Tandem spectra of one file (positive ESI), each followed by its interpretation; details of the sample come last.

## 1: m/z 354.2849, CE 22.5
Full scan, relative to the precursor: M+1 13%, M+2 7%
175.1331 96 C9H19O3+
119.0704 25
103.0754 999 C5H11O2+
101.0963 21
87.0443 43 C4H7O2+
59.0494 60 C3H7O+
Likely formula C17H36O6 ([M+NH4]+, ion C17H40NO6+). Retention 579 s.
Candidates for C17H36O6 [M+NH4]+, with the chance of each: CCCCOCCOCCOCOCCOCCOCCCC: 0.24 | not listed: 0.76

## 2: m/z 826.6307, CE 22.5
767.4964 131
184.0733 999 C5H15NO4P+
162.9557 138
86.0963 74 C5H12N+
Likely formula C47H88NO8P ([M+H]+, ion C47H89NO8P+). Retention 579 s.

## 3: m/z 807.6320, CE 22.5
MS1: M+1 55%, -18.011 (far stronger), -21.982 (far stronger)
807.6428 473 precursor
748.5608 849 C42H80NNaO6P+ (loss of C3H9N)
666.7417 64
624.5693 999
476.5268 60
301.2054 66
213.1784 54
184.0740 81
146.9824 63 C2H5NaO4P+
86.0964 131 C5H12N+
[M+Na]+ of SM 40:2;O2, C45H89N2O6P. Retention 581 s.

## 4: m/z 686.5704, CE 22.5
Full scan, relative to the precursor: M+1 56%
651.5268 308
422.1479 129
387.2879 514 C25H39O3+
360.8132 131
339.2891 999 C21H39O3+
313.2531 176 C22H33O+
201.1645 167 C15H21+
149.1319 119 C11H17+
97.1012 124 C7H13+
91.1254 120
Likely formula C43H72O5 ([M+NH4]+, ion C43H76NO5+). Likely class: Glycerolipids. Retention 582 s.

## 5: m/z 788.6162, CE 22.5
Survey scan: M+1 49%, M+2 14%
788.6152 60 precursor
184.0733 999 C5H15NO4P+
[M+H]+ of PC 36:1, C44H86NO8P. Retention 582 s.

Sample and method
Organism or sample type: Homo sapiens
Instrument: Thermo Q Exactive Orbitrap
Study design: Monophasic lipid extraction was characterised in HepG2 cancer cells. Cells were treated with a desaturase inhibitor for 24 h and compared with untreated controls to see changes in lipid families.
Strain: HepG2
Treatment: untreated control
Time: 24 h
Method: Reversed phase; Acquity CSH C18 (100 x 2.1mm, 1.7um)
Material: HepG2 cells
Project: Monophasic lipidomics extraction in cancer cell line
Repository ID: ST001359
